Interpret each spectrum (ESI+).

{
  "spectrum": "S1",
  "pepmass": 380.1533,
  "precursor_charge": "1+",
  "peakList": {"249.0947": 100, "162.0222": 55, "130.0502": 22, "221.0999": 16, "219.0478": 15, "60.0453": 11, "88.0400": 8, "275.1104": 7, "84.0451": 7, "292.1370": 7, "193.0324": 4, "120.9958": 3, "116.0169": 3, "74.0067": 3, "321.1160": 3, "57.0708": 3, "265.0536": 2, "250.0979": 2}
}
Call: Composition C19H26NO5S+; not identified further. Confidence 0.91. RT = 897 s.
Fragment ions: 292.1370 = C16H22NO2S+ | 275.1104 = C16H19O2S+ | 249.0947 = C14H17O2S+ | 221.0999 = C13H17OS+ | 219.0478 = C12H11O2S+ | 162.0222 = C5H8NO3S+ | 130.0502 = C5H8NO3+ | 88.0400 = C3H6NO2+ | 84.0451 = C4H6NO+ | 60.0453 = C2H6NO+

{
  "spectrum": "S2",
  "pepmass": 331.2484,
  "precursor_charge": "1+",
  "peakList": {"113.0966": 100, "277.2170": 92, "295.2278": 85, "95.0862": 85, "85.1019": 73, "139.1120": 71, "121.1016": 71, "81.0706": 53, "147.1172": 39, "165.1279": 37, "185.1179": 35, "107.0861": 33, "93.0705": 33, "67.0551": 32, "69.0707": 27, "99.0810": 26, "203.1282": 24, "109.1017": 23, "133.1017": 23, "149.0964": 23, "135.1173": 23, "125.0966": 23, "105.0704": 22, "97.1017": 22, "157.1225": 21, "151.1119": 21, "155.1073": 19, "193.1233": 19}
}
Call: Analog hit: FA 18:1;O2 | [M+H]+ | delta +15.9949 | +O. That gives C18H34O5 ([M+H]+). Treat the relationship as a lead only. RT = 889 s.
Fragment ions: 295.2278 = C18H31O3+ | 277.2170 = C18H29O2+ | 203.1282 = C10H19O4+ | 165.1279 = C11H17O+ | 151.1119 = C10H15O+ | 149.0964 = C10H13O+ | 147.1172 = C11H15+ | 139.1120 = C9H15O+ | 135.1173 = C10H15+ | 133.1017 = C10H13+ | 125.0966 = C8H13O+ | 121.1016 = C9H13+ | 113.0966 = C7H13O+ | 109.1017 = C8H13+ | 107.0861 = C8H11+ | 99.0810 = C6H11O+ | 97.1017 = C7H13+ | 95.0862 = C7H11+ | 93.0705 = C7H9+ | 85.1019 = C6H13+ | 81.0706 = C6H9+ | 69.0707 = C5H9+ | 67.0551 = C5H7+

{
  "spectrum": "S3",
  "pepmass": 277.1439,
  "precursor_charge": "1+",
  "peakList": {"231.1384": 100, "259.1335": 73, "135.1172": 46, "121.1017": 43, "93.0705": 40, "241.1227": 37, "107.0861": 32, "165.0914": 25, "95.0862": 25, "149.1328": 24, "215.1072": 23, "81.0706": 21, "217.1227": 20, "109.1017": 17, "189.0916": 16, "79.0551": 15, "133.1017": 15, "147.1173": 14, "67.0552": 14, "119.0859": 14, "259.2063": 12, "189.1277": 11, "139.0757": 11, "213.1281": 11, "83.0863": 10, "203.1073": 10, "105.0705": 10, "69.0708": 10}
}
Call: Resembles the [M+H]+ spectrum of 7alpha-Hydroxydehydrocostus lactone (C=C1CCC2(O)C(=C)C(=O)OC2C2C(=C)CCC12, m/z 247.1329); the precursor differs by +CH2O. So [M+H]+ of C16H20O4. Treat the relationship as a lead only. RT = 906 s.
Fragment ions: 259.1335 = C16H19O3+ | 241.1227 = C16H17O2+ | 231.1384 = C15H19O2+ | 217.1227 = C14H17O2+ | 213.1281 = C15H17O+ | 203.1073 = C13H15O2+ | 189.1277 = C13H17O+ | 189.0916 = C12H13O2+ | 165.0914 = C10H13O2+ | 149.1328 = C11H17+ | 147.1173 = C11H15+ | 139.0757 = C8H11O2+ | 135.1172 = C10H15+ | 133.1017 = C10H13+ | 121.1017 = C9H13+ | 119.0859 = C9H11+ | 109.1017 = C8H13+ | 107.0861 = C8H11+ | 105.0705 = C8H9+ | 95.0862 = C7H11+ | 93.0705 = C7H9+ | 81.0706 = C6H9+ | 79.0551 = C6H7+ | 69.0708 = C5H9+ | 67.0552 = C5H7+

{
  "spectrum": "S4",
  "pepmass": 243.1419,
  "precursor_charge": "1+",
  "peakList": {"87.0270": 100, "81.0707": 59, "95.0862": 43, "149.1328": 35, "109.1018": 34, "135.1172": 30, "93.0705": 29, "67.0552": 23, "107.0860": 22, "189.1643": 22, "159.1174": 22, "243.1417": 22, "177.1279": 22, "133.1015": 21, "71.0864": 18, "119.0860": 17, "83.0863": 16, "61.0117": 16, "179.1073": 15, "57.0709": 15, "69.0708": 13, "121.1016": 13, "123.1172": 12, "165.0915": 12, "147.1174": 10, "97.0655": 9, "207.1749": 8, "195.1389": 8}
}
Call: The ion is best explained as C13H23O2S+. RT = 913 s.
Fragment ions: 243.1417 = C13H23O2S+ precursor | 195.1389 = C12H19O2+ | 179.1073 = C11H15O2+ | 177.1279 = C12H17O+ | 165.0915 = C10H13O2+ | 159.1174 = C12H15+ | 149.1328 = C11H17+ | 147.1174 = C11H15+ | 135.1172 = C10H15+ | 133.1015 = C10H13+ | 123.1172 = C9H15+ | 121.1016 = C9H13+ | 119.0860 = C9H11+ | 109.1018 = C8H13+ | 107.0860 = C8H11+ | 97.0655 = C6H9O+ | 95.0862 = C7H11+ | 93.0705 = C7H9+ | 87.0270 = C4H7S+ | 83.0863 = C6H11+ | 81.0707 = C6H9+ | 71.0864 = C5H11+ | 69.0708 = C5H9+ | 67.0552 = C5H7+ | 61.0117 = C2H5S+ | 57.0709 = C4H9+

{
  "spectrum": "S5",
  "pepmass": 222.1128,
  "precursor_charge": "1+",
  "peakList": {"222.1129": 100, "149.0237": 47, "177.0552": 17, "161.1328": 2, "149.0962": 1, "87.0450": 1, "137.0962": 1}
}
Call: Composition C12H16NO3+; not identified further. Confidence 0.99. RT = 909 s.
Fragment ions: 222.1129 = C12H16NO3+ precursor | 177.0552 = C10H9O3+ | 149.0237 = C8H5O3+

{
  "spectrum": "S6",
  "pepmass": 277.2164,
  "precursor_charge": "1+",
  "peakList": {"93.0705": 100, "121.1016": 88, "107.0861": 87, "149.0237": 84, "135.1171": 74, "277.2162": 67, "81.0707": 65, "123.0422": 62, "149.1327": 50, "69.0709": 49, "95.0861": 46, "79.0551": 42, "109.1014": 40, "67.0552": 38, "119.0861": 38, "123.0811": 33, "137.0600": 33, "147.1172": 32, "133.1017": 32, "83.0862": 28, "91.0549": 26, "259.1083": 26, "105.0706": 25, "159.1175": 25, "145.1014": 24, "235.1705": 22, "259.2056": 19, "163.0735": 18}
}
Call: Level 3: C18H28O2 | [M+H]+ | FA 18:4 or isomer. RT = 873 s.
Fragment ions: 277.2162 = C18H29O2+ precursor | 259.2056 = C18H27O+ | 235.1705 = C15H23O2+ | 159.1175 = C12H15+ | 149.1327 = C11H17+ | 147.1172 = C11H15+ | 145.1014 = C11H13+ | 137.0600 = C8H9O2+ | 135.1171 = C10H15+ | 133.1017 = C10H13+ | 123.0811 = C8H11O+ | 121.1016 = C9H13+ | 119.0861 = C9H11+ | 109.1014 = C8H13+ | 107.0861 = C8H11+ | 105.0706 = C8H9+ | 95.0861 = C7H11+ | 93.0705 = C7H9+ | 91.0549 = C7H7+ | 83.0862 = C6H11+ | 81.0707 = C6H9+ | 79.0551 = C6H7+ | 69.0709 = C5H9+ | 67.0552 = C5H7+

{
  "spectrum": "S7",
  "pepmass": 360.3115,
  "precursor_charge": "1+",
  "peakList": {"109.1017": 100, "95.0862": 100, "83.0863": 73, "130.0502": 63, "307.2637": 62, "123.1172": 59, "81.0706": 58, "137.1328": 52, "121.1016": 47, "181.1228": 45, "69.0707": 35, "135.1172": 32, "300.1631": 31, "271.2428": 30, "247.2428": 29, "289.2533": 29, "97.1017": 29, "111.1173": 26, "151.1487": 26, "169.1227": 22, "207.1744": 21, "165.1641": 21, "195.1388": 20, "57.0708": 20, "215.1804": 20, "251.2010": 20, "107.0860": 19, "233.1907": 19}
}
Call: Composition C20H42NO4+; not identified further. Confidence 0.93. RT = 912 s.
Fragment ions: 307.2637 = C20H35O2+ | 289.2533 = C20H33O+ | 271.2428 = C20H31+ | 247.2428 = C18H31+ | 195.1388 = C12H19O2+ | 181.1228 = C11H17O2+ | 169.1227 = C10H17O2+ | 165.1641 = C12H21+ | 151.1487 = C11H19+ | 137.1328 = C10H17+ | 135.1172 = C10H15+ | 123.1172 = C9H15+ | 121.1016 = C9H13+ | 111.1173 = C8H15+ | 109.1017 = C8H13+ | 107.0860 = C8H11+ | 97.1017 = C7H13+ | 95.0862 = C7H11+ | 83.0863 = C6H11+ | 81.0706 = C6H9+ | 69.0707 = C5H9+ | 57.0708 = C4H9+

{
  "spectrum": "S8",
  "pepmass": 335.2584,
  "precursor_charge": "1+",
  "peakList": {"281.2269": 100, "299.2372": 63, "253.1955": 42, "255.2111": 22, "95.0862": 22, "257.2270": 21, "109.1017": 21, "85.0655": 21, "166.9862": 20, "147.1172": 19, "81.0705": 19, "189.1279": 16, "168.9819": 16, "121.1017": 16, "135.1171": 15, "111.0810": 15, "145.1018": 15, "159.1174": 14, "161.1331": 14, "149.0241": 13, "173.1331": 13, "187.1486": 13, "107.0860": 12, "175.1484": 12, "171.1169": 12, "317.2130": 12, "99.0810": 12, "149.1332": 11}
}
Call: Likely formula C21H34O3 ([M+H]+, ion C21H35O3+). Confidence 0.84. RT = 871 s.
Fragment ions: 299.2372 = C21H31O+ | 281.2269 = C21H29+ | 257.2270 = C19H29+ | 255.2111 = C19H27+ | 253.1955 = C19H25+ | 189.1279 = C13H17O+ | 187.1486 = C14H19+ | 175.1484 = C13H19+ | 173.1331 = C13H17+ | 171.1169 = C13H15+ | 161.1331 = C12H17+ | 159.1174 = C12H15+ | 149.1332 = C11H17+ | 147.1172 = C11H15+ | 145.1018 = C11H13+ | 135.1171 = C10H15+ | 121.1017 = C9H13+ | 111.0810 = C7H11O+ | 109.1017 = C8H13+ | 107.0860 = C8H11+ | 99.0810 = C6H11O+ | 95.0862 = C7H11+ | 85.0655 = C5H9O+ | 81.0705 = C6H9+
Possible structures for C21H34O3 [M+H]+ (probability): CC(=O)C1CCC2C3CC(O)C4CC(O)CCC4(C)C3CCC12C 0.17 | 5alpha-pregnan-3alpha,11beta-diol-20-one, CC(=O)C1CCC2C3CCC4CC(O)CCC4(C)C3C(O)CC12C 0.15 | CC(=O)C1(O)CCC2C3CCC4CC(O)CCC4(C)C3CCC21C 0.12 | 3alpha,12alpha-Dihydroxy-5beta-pregnan-20-one, CC(=O)C1CCC2C3CCC4CC(O)CCC4(C)C3CC(O)C12C 0.09 | CC(=O)C1CC(O)C2C3CCC4CCCCC4(C)C3CC(O)C12C 0.04 | not listed 0.43

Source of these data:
Species: Mus musculus
Acquired on: Q-Exactive
Study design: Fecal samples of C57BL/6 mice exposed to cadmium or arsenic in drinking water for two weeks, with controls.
Time: 2 weeks exposure
Material: feces
Strain: C57BL/6
Medium: drinking water
Method: nanoLC Q-Exactive positive DDA
Study: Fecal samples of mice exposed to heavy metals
